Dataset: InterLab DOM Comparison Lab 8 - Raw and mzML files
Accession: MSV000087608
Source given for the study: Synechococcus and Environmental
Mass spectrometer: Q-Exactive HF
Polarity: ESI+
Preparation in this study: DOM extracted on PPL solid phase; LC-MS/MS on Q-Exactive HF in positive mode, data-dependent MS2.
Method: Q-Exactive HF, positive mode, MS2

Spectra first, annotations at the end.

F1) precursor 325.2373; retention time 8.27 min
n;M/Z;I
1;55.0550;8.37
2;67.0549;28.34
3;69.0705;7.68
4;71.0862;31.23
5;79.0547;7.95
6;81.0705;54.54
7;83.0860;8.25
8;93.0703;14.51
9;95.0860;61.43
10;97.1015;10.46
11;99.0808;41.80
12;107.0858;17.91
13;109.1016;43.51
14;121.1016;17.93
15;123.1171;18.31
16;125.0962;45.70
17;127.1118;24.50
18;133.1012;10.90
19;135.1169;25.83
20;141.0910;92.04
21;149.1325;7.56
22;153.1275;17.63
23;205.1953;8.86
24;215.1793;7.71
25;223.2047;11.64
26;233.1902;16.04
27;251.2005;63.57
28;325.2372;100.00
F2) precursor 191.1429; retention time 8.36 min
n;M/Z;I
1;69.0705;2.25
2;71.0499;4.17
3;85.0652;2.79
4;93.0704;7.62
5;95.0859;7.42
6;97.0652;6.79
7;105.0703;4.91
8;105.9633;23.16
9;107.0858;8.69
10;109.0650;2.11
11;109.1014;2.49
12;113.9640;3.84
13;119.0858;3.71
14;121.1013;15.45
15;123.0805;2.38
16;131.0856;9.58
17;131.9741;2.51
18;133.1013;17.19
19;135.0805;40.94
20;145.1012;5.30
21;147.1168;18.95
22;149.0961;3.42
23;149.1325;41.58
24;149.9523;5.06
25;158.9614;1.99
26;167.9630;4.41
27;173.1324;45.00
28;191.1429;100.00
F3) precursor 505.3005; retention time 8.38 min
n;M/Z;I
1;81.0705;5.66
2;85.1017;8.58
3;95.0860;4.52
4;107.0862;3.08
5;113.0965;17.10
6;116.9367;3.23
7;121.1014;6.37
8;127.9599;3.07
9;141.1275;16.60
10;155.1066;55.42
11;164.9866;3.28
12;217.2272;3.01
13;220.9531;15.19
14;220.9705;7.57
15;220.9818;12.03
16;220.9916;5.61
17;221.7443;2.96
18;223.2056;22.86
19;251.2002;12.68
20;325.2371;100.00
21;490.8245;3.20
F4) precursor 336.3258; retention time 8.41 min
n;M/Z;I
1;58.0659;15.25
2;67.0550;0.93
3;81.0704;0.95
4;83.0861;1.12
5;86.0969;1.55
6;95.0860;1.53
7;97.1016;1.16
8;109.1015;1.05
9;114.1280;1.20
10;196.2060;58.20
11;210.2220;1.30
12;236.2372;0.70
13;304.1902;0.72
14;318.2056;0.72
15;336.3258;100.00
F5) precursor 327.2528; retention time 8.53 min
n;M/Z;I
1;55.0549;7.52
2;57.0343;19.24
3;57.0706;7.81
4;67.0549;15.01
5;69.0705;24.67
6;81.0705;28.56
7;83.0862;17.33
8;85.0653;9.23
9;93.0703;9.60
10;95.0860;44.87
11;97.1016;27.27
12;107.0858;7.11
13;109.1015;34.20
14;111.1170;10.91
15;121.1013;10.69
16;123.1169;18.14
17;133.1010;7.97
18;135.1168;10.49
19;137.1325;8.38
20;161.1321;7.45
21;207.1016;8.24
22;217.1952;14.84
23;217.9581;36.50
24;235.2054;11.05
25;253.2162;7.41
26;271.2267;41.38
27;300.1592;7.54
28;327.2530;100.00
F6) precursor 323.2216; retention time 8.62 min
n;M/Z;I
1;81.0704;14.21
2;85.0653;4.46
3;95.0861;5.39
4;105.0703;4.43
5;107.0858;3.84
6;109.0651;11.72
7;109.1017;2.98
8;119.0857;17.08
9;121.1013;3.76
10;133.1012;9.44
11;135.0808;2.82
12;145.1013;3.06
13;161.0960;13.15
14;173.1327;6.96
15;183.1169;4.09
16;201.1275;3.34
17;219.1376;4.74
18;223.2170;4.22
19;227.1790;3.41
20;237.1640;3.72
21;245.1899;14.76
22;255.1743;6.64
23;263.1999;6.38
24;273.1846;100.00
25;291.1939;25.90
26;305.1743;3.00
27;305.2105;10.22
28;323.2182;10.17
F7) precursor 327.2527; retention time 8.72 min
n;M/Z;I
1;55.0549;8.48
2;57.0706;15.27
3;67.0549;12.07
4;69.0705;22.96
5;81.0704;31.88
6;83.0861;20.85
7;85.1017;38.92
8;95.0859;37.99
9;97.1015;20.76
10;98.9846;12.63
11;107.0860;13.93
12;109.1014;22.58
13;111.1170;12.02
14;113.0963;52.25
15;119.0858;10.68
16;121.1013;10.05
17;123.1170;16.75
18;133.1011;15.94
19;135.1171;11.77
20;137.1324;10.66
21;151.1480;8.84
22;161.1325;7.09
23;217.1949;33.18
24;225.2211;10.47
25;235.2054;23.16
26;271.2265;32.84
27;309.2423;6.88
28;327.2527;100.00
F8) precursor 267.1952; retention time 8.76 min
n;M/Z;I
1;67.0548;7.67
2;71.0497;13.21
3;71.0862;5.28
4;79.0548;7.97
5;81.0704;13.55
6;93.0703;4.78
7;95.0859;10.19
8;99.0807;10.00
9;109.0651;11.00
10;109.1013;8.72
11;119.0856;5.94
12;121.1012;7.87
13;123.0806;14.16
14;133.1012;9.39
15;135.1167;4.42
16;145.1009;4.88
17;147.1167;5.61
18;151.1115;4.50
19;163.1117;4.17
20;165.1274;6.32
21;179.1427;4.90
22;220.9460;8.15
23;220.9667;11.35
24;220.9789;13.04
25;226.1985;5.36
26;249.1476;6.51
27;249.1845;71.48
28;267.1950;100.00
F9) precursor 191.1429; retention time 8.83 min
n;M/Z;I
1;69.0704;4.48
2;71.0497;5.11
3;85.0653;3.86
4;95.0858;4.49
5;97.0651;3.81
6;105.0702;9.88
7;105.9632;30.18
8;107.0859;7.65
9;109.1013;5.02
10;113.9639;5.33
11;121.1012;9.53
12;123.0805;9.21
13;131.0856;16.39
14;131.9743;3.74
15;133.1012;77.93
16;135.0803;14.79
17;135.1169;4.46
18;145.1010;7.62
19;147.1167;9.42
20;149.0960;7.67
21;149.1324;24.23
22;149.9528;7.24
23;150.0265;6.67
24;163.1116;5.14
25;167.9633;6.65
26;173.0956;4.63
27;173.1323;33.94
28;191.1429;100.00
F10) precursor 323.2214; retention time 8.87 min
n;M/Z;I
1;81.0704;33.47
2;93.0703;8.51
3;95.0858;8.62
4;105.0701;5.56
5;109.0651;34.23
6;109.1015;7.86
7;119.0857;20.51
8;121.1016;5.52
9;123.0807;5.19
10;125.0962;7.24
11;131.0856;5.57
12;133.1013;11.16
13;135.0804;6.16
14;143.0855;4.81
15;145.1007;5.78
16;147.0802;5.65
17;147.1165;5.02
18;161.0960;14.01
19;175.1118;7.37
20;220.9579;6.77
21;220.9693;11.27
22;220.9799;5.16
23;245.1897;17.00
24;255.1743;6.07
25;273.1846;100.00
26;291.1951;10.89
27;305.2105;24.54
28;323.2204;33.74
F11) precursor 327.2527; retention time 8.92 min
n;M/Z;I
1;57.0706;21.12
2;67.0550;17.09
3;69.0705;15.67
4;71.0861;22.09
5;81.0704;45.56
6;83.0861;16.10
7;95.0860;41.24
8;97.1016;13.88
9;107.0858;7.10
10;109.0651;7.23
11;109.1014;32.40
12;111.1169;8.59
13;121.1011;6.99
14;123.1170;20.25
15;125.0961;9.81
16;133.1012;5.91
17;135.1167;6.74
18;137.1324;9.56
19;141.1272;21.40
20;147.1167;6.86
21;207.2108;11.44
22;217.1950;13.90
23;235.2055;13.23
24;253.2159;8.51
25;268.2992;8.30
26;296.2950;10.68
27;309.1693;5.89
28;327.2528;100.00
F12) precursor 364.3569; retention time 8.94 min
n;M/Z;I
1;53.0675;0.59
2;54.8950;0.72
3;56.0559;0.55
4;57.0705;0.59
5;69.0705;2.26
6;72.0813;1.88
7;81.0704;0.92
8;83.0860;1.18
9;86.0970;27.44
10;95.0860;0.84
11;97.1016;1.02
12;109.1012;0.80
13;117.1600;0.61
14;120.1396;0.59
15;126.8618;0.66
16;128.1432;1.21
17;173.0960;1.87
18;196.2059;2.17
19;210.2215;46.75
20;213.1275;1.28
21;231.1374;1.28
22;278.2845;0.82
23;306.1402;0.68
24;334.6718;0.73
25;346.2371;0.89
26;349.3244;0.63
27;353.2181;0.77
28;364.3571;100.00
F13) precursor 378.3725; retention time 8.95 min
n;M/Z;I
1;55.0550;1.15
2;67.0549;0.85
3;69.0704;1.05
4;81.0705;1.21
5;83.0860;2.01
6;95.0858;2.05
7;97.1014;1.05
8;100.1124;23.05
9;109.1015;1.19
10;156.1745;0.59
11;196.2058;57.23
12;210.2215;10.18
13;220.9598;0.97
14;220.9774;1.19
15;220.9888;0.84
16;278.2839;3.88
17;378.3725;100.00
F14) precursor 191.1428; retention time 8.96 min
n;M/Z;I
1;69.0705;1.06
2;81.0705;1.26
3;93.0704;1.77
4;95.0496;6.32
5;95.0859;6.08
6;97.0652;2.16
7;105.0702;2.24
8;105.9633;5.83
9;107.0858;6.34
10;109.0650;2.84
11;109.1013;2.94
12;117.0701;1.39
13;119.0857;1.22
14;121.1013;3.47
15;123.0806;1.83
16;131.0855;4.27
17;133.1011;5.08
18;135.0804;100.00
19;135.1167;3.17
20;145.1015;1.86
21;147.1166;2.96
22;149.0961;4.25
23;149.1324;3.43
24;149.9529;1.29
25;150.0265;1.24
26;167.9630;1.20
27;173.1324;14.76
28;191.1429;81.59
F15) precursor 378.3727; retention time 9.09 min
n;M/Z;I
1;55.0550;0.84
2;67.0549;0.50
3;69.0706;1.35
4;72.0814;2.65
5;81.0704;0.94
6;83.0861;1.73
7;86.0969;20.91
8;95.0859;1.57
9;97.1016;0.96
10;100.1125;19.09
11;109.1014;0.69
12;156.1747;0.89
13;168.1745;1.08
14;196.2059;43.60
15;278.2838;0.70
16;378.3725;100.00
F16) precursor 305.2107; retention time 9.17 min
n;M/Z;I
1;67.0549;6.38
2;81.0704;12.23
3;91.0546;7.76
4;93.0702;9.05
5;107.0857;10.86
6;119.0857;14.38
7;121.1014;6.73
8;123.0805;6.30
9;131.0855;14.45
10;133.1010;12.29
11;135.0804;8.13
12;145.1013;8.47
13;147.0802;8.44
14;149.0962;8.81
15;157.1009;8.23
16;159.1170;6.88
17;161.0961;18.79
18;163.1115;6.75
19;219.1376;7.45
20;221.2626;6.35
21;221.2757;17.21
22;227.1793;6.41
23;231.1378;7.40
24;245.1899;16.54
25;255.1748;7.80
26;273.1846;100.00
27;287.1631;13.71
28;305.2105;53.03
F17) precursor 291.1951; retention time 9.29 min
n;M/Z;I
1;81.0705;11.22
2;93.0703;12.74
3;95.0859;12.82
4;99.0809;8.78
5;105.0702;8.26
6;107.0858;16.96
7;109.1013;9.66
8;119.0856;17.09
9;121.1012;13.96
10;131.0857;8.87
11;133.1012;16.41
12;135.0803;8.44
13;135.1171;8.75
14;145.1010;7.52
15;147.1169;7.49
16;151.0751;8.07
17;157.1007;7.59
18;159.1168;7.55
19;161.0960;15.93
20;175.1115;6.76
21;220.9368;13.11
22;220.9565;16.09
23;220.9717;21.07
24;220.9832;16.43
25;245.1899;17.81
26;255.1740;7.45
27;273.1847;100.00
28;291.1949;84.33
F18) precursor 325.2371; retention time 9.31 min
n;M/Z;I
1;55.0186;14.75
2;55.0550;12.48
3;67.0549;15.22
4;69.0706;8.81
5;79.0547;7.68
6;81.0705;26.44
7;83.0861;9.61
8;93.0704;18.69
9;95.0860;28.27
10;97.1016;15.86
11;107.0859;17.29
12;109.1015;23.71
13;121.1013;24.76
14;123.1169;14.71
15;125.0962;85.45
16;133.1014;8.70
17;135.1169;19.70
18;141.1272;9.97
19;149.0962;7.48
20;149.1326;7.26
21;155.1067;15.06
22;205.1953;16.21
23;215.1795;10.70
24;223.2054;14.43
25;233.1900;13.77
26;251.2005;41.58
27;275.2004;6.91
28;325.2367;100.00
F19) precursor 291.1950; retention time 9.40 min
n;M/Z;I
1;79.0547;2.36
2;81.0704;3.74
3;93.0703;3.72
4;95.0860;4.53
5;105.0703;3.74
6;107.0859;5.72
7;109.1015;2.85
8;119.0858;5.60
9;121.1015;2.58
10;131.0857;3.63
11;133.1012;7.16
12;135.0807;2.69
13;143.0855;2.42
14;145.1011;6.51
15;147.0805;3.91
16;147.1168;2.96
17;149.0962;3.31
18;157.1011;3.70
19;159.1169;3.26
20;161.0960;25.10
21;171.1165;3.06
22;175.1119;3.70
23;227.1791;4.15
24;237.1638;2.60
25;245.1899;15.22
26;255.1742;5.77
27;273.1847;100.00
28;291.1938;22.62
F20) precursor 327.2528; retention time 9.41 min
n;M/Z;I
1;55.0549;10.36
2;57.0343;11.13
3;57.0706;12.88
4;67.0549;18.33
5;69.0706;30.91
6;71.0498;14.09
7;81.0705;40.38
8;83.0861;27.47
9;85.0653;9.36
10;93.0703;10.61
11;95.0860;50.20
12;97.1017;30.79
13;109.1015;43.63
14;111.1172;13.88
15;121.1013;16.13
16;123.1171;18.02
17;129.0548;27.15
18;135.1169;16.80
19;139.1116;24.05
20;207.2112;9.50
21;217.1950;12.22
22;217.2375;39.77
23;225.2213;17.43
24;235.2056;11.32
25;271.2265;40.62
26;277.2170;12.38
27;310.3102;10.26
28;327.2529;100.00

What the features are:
F1 (325.2373): Composition C19H33O4+; not identified further.
Assigned peaks: 325.2372: C19H33O4+ (precursor); 251.2005: C16H27O2+ (loss of C3H6O2); 233.1902: C16H25O+ (loss of C3H8O3); 215.1793: C16H23+ (loss of C3H10O4); 205.1953: C15H25+ (loss of C4H8O4); 153.1275: C10H17O+ (loss of C9H16O3); 149.1325: C11H17+ (loss of C8H16O4); 141.0910: C8H13O2+ (loss of C11H20O2); 135.1169: C10H15+ (loss of C9H18O4); 133.1012: C10H13+ (loss of C9H20O4); 127.1118: C8H15O+ (loss of C11H18O3); 125.0962: C8H13O+; 123.1171: C9H15+; 121.1016: C9H13+; 109.1016: C8H13+; 107.0858: C8H11+; 99.0808: C6H11O+; 97.1015: C7H13+; 95.0860: C7H11+; 93.0703: C7H9+; 83.0860: C6H11+; 81.0705: C6H9+; 79.0547: C6H7+; 71.0862: C5H11+; 69.0705: C5H9+; 67.0549: C5H7+; 55.0550: C4H7+
F2 (191.1429): Composition C13H19O+; not identified further.
Assigned peaks: 191.1429: C13H19O+ (precursor); 173.1324: C13H17+ (loss of H2O); 149.1325: C11H17+ (loss of C2H2O); 149.0961: C10H13O+ (loss of C3H6); 147.1168: C11H15+ (loss of C2H4O); 145.1012: C11H13+ (loss of C2H6O); 135.0805: C9H11O+ (loss of C4H8); 133.1013: C10H13+ (loss of C3H6O); 131.0856: C10H11+ (loss of C3H8O); 123.0805: C8H11O+ (loss of C5H8); 121.1013: C9H13+ (loss of C4H6O); 119.0858: C9H11+ (loss of C4H8O); 109.1014: C8H13+ (loss of C5H6O); 109.0650: C7H9O+ (loss of C6H10); 107.0858: C8H11+ (loss of C5H8O); 105.0703: C8H9+ (loss of C5H10O); 97.0652: C6H9O+ (loss of C7H10); 95.0859: C7H11+ (loss of C6H8O); 93.0704: C7H9+ (loss of C6H10O); 85.0652: C5H9O+ (loss of C8H10); 71.0499: C4H7O+ (loss of C9H12); 69.0705: C5H9+ (loss of C8H10O)
Candidates, with the chance of each: 4-(2,6,6-trimethylcyclohex-2-en-1-ylidene)but-3-en-2-one, CC(=O)C=C=C1C(C)=CCCC1(C)C as [M+H]+ (0.13); hydroxy-beta-ionone, CC(=O)C=CC1=C(C)CC(O)CC1(C)C as [M+H-H2O]+ (0.06); not listed (0.81)
F3 (505.3005): Composition C25H45O10+; not identified further. Another ion of the same compound would help confirm this.
Assigned peaks: 325.2371: C19H33O4+ (loss of C6H12O6); 251.2002: C16H27O2+; 223.2056: C15H27O+; 155.1066: C9H15O2+; 141.1275: C9H17O+; 121.1014: C9H13+; 113.0965: C7H13O+; 95.0860: C7H11+; 85.1017: C6H13+; 81.0705: C6H9+
F4 (336.3258): Composition C22H42NO+; not identified further.
Assigned peaks: 336.3258: C22H42NO+ (precursor); 196.2060: C13H26N+ (loss of C9H16O); 58.0659: C3H8N+
F5 (327.2528): Composition C19H35O4+; not identified further.
Assigned peaks: 327.2530: C19H35O4+ (precursor); 271.2267: C16H31O3+ (loss of C3H4O); 253.2162: C16H29O2+ (loss of C3H6O2); 235.2054: C16H27O+ (loss of C3H8O3); 217.1952: C16H25+ (loss of C3H10O4); 161.1321: C12H17+ (loss of C7H18O4); 137.1325: C10H17+ (loss of C9H18O4); 135.1168: C10H15+ (loss of C9H20O4); 133.1010: C10H13+ (loss of C9H22O4); 123.1169: C9H15+; 121.1013: C9H13+; 111.1170: C8H15+; 109.1015: C8H13+; 107.0858: C8H11+; 97.1016: C7H13+; 95.0860: C7H11+; 93.0703: C7H9+; 85.0653: C5H9O+; 83.0862: C6H11+; 81.0705: C6H9+; 69.0705: C5H9+; 67.0549: C5H7+; 57.0706: C4H9+; 57.0343: C3H5O+; 55.0549: C4H7+
F6 (323.2216): Composition C19H31O4+; not identified further.
Assigned peaks: 273.1846: C18H25O2+ (loss of CH6O2); 255.1743: C18H23O+ (loss of CH8O3); 245.1899: C17H25O+ (loss of C2H6O3); 219.1376: C14H19O2+ (loss of C5H12O2); 173.1327: C13H17+ (loss of C6H14O4); 161.0960: C11H13O+ (loss of C8H18O3); 133.1012: C10H13+ (loss of C9H18O4); 119.0857: C9H11+; 109.0651: C7H9O+; 105.0703: C8H9+; 95.0861: C7H11+; 85.0653: C5H9O+; 81.0704: C6H9+
F7 (327.2527): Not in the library, but it fragments like MG 18:1 offset by -30.0470 = -C2H6. Ion C19H35O4+, neutral C19H34O4. The formula is firmer than the structure.
Assigned peaks: 327.2527: C19H35O4+ (precursor); 309.2423: C19H33O3+ (loss of H2O); 235.2054: C16H27O+ (loss of C3H8O3); 217.1949: C16H25+ (loss of C3H10O4); 161.1325: C12H17+ (loss of C7H18O4); 151.1480: C11H19+ (loss of C8H16O4); 137.1324: C10H17+ (loss of C9H18O4); 135.1171: C10H15+ (loss of C9H20O4); 133.1011: C10H13+ (loss of C9H22O4); 123.1170: C9H15+; 121.1013: C9H13+; 119.0858: C9H11+; 111.1170: C8H15+; 109.1014: C8H13+; 107.0860: C8H11+; 97.1015: C7H13+; 95.0859: C7H11+; 85.1017: C6H13+; 83.0861: C6H11+; 81.0704: C6H9+; 69.0705: C5H9+; 67.0549: C5H7+; 57.0706: C4H9+; 55.0549: C4H7+
F8 (267.1952): Composition C16H27O3+; not identified further.
Assigned peaks: 267.1950: C16H27O3+ (precursor); 249.1845: C16H25O2+ (loss of H2O); 179.1427: C12H19O+ (loss of C4H8O2); 165.1274: C11H17O+ (loss of C5H10O2); 163.1117: C11H15O+ (loss of C5H12O2); 151.1115: C10H15O+ (loss of C6H12O2); 147.1167: C11H15+ (loss of C5H12O3); 145.1009: C11H13+ (loss of C5H14O3); 135.1167: C10H15+ (loss of C6H12O3); 133.1012: C10H13+ (loss of C6H14O3); 123.0806: C8H11O+ (loss of C8H16O2); 121.1012: C9H13+ (loss of C7H14O3); 119.0856: C9H11+ (loss of C7H16O3); 109.1013: C8H13+ (loss of C8H14O3); 109.0651: C7H9O+ (loss of C9H18O2); 99.0807: C6H11O+ (loss of C10H16O2); 95.0859: C7H11+ (loss of C9H16O3); 93.0703: C7H9+ (loss of C9H18O3); 81.0704: C6H9+ (loss of C10H18O3); 79.0548: C6H7+ (loss of C10H20O3); 71.0862: C5H11+ (loss of C11H16O3); 71.0497: C4H7O+ (loss of C12H20O2); 67.0548: C5H7+
F9 (191.1429): Composition C13H19O+; not identified further.
Assigned peaks: 191.1429: C13H19O+ (precursor); 173.1323: C13H17+ (loss of H2O); 163.1116: C11H15O+ (loss of C2H4); 149.1324: C11H17+ (loss of C2H2O); 149.0960: C10H13O+ (loss of C3H6); 147.1167: C11H15+ (loss of C2H4O); 145.1010: C11H13+ (loss of C2H6O); 135.1169: C10H15+ (loss of C3H4O); 135.0803: C9H11O+ (loss of C4H8); 133.1012: C10H13+ (loss of C3H6O); 131.0856: C10H11+ (loss of C3H8O); 123.0805: C8H11O+ (loss of C5H8); 121.1012: C9H13+ (loss of C4H6O); 109.1013: C8H13+ (loss of C5H6O); 107.0859: C8H11+ (loss of C5H8O); 105.0702: C8H9+ (loss of C5H10O); 97.0651: C6H9O+ (loss of C7H10); 95.0858: C7H11+ (loss of C6H8O); 85.0653: C5H9O+ (loss of C8H10); 71.0497: C4H7O+ (loss of C9H12); 69.0704: C5H9+ (loss of C8H10O)
F10 (323.2214): Composition C19H31O4+; not identified further.
Assigned peaks: 323.2204: C19H31O4+ (precursor); 291.1951: C18H27O3+ (loss of CH4O); 273.1846: C18H25O2+ (loss of CH6O2); 255.1743: C18H23O+ (loss of CH8O3); 245.1897: C17H25O+ (loss of C2H6O3); 175.1118: C12H15O+ (loss of C7H16O3); 161.0960: C11H13O+ (loss of C8H18O3); 147.1165: C11H15+ (loss of C8H16O4); 147.0802: C10H11O+ (loss of C9H20O3); 145.1007: C11H13+ (loss of C8H18O4); 143.0855: C11H11+ (loss of C8H20O4); 135.0804: C9H11O+ (loss of C10H20O3); 133.1013: C10H13+ (loss of C9H18O4); 131.0856: C10H11+ (loss of C9H20O4); 125.0962: C8H13O+ (loss of C11H18O3); 123.0807: C8H11O+; 121.1016: C9H13+; 119.0857: C9H11+; 109.1015: C8H13+; 109.0651: C7H9O+; 105.0701: C8H9+; 95.0858: C7H11+; 93.0703: C7H9+; 81.0704: C6H9+
F11 (327.2527): Composition C19H35O4+; not identified further.
Assigned peaks: 327.2528: C19H35O4+ (precursor); 253.2159: C16H29O2+ (loss of C3H6O2); 235.2055: C16H27O+ (loss of C3H8O3); 217.1950: C16H25+ (loss of C3H10O4); 207.2108: C15H27+ (loss of C4H8O4); 147.1167: C11H15+ (loss of C8H20O4); 141.1272: C9H17O+ (loss of C10H18O3); 137.1324: C10H17+ (loss of C9H18O4); 135.1167: C10H15+ (loss of C9H20O4); 133.1012: C10H13+ (loss of C9H22O4); 125.0961: C8H13O+; 123.1170: C9H15+; 121.1011: C9H13+; 111.1169: C8H15+; 109.1014: C8H13+; 109.0651: C7H9O+; 107.0858: C8H11+; 97.1016: C7H13+; 95.0860: C7H11+; 83.0861: C6H11+; 81.0704: C6H9+; 71.0861: C5H11+; 69.0705: C5H9+; 67.0550: C5H7+; 57.0706: C4H9+
F12 (364.3569): Best ion formula, uncertain: C24H46NO+.
Assigned peaks: 364.3571: C24H46NO+ (precursor); 210.2215: C14H28N+ (loss of C10H18O); 196.2059: C13H26N+ (loss of C11H20O); 86.0970: C5H12N+; 72.0813: C4H10N+; 69.0705: C5H9+
F13 (378.3725): Composition C25H48NO+; not identified further.
Assigned peaks: 378.3725: C25H48NO+ (precursor); 278.2839: C19H36N+ (loss of C6H12O); 210.2215: C14H28N+ (loss of C11H20O); 196.2058: C13H26N+ (loss of C12H22O); 100.1124: C6H14N+
F14 (191.1428): Composition C13H19O+; not identified further.
Assigned peaks: 191.1429: C13H19O+ (precursor); 173.1324: C13H17+ (loss of H2O); 149.0961: C10H13O+ (loss of C3H6); 135.0804: C9H11O+ (loss of C4H8); 133.1011: C10H13+ (loss of C3H6O); 131.0855: C10H11+ (loss of C3H8O); 107.0858: C8H11+ (loss of C5H8O); 95.0859: C7H11+ (loss of C6H8O); 95.0496: C6H7O+ (loss of C7H12)
Candidates, with the chance of each: 4-(2,6,6-trimethylcyclohex-2-en-1-ylidene)but-3-en-2-one, CC(=O)C=C=C1C(C)=CCCC1(C)C as [M+H]+ (0.13); hydroxy-beta-ionone, CC(=O)C=CC1=C(C)CC(O)CC1(C)C as [M+H-H2O]+ (0.06); not listed (0.81)
F15 (378.3727): Best ion formula, uncertain: C25H48NO+.
Assigned peaks: 378.3725: C25H48NO+ (precursor); 196.2059: C13H26N+ (loss of C12H22O); 100.1125: C6H14N+; 86.0969: C5H12N+; 72.0814: C4H10N+
F16 (305.2107): Composition C19H29O3+; not identified further.
Assigned peaks: 305.2105: C19H29O3+ (precursor); 273.1846: C18H25O2+ (loss of CH4O); 255.1748: C18H23O+ (loss of CH6O2); 245.1899: C17H25O+ (loss of C2H4O2); 231.1378: C15H19O2+ (loss of C4H10O); 227.1793: C17H23+ (loss of C2H6O3); 219.1376: C14H19O2+ (loss of C5H10O); 163.1115: C11H15O+ (loss of C8H14O2); 161.0961: C11H13O+ (loss of C8H16O2); 159.1170: C12H15+ (loss of C7H14O3); 157.1009: C12H13+ (loss of C7H16O3); 149.0962: C10H13O+ (loss of C9H16O2); 147.0802: C10H11O+ (loss of C9H18O2); 145.1013: C11H13+ (loss of C8H16O3); 135.0804: C9H11O+ (loss of C10H18O2); 133.1010: C10H13+ (loss of C9H16O3); 131.0855: C10H11+ (loss of C9H18O3); 123.0805: C8H11O+ (loss of C11H18O2); 121.1014: C9H13+ (loss of C10H16O3); 119.0857: C9H11+ (loss of C10H18O3); 107.0857: C8H11+ (loss of C11H18O3); 93.0702: C7H9+; 91.0546: C7H7+; 81.0704: C6H9+; 67.0549: C5H7+
Candidates for C19H28O3 [M+H]+, with the chance of each: CCC=CC=C1C(=O)C=CC1CCCCCCCC(=O)OC (0.12); not listed (0.88)
F17 (291.1951): Composition C18H27O3+; not identified further.
Assigned peaks: 291.1949: C18H27O3+ (precursor); 273.1847: C18H25O2+ (loss of H2O); 255.1740: C18H23O+ (loss of 2 H2O); 245.1899: C17H25O+ (loss of CH2O2); 175.1115: C12H15O+ (loss of C6H12O2); 161.0960: C11H13O+ (loss of C7H14O2); 159.1168: C12H15+ (loss of C6H12O3); 157.1007: C12H13+ (loss of C6H14O3); 151.0751: C9H11O2+ (loss of C9H16O); 147.1169: C11H15+ (loss of C7H12O3); 145.1010: C11H13+ (loss of C7H14O3); 135.1171: C10H15+ (loss of C8H12O3); 135.0803: C9H11O+ (loss of C9H16O2); 133.1012: C10H13+ (loss of C8H14O3); 131.0857: C10H11+ (loss of C8H16O3); 121.1012: C9H13+ (loss of C9H14O3); 119.0856: C9H11+ (loss of C9H16O3); 109.1013: C8H13+ (loss of C10H14O3); 107.0858: C8H11+ (loss of C10H16O3); 105.0702: C8H9+ (loss of C10H18O3); 99.0809: C6H11O+ (loss of C12H16O2); 95.0859: C7H11+ (loss of C11H16O3); 93.0703: C7H9+ (loss of C11H18O3); 81.0705: C6H9+
F18 (325.2371): Composition C19H33O4+; not identified further.
Assigned peaks: 325.2367: C19H33O4+ (precursor); 275.2004: C18H27O2+ (loss of CH6O2); 251.2005: C16H27O2+ (loss of C3H6O2); 233.1900: C16H25O+ (loss of C3H8O3); 223.2054: C15H27O+ (loss of C4H6O3); 215.1795: C16H23+ (loss of C3H10O4); 205.1953: C15H25+ (loss of C4H8O4); 155.1067: C9H15O2+ (loss of C10H18O2); 149.1326: C11H17+ (loss of C8H16O4); 149.0962: C10H13O+ (loss of C9H20O3); 141.1272: C9H17O+ (loss of C10H16O3); 135.1169: C10H15+ (loss of C9H18O4); 133.1014: C10H13+ (loss of C9H20O4); 125.0962: C8H13O+; 123.1169: C9H15+; 121.1013: C9H13+; 109.1015: C8H13+; 107.0859: C8H11+; 97.1016: C7H13+; 95.0860: C7H11+; 93.0704: C7H9+; 83.0861: C6H11+; 81.0705: C6H9+; 79.0547: C6H7+; 69.0706: C5H9+; 67.0549: C5H7+; 55.0550: C4H7+; 55.0186: C3H3O+
F19 (291.1950): Composition C18H27O3+; not identified further.
Assigned peaks: 291.1938: C18H27O3+ (precursor); 273.1847: C18H25O2+ (loss of H2O); 255.1742: C18H23O+ (loss of 2 H2O); 245.1899: C17H25O+ (loss of CH2O2); 227.1791: C17H23+ (loss of CH2O2 + H2O); 161.0960: C11H13O+ (loss of C7H14O2); 145.1011: C11H13+ (loss of C7H14O3); 133.1012: C10H13+ (loss of C8H14O3); 119.0858: C9H11+ (loss of C9H16O3); 107.0859: C8H11+ (loss of C10H16O3); 95.0860: C7H11+ (loss of C11H16O3)
F20 (327.2528): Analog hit: MG 18:1 | [M+H]+ | delta -30.0470 | -C2H6. Likely C19H34O4, observed as [M+H]+. Treat the relationship as a lead only.
Assigned peaks: 327.2529: C19H35O4+ (precursor); 235.2056: C16H27O+ (loss of C3H8O3); 217.1950: C16H25+ (loss of C3H10O4); 139.1116: C9H15O+ (loss of C10H20O3); 135.1169: C10H15+ (loss of C9H20O4); 129.0548: C6H9O3+ (loss of C13H26O); 123.1171: C9H15+; 121.1013: C9H13+; 111.1172: C8H15+; 109.1015: C8H13+; 97.1017: C7H13+; 95.0860: C7H11+; 93.0703: C7H9+; 85.0653: C5H9O+; 83.0861: C6H11+; 81.0705: C6H9+; 71.0498: C4H7O+; 69.0706: C5H9+; 67.0549: C5H7+; 57.0706: C4H9+; 57.0343: C3H5O+; 55.0549: C4H7+
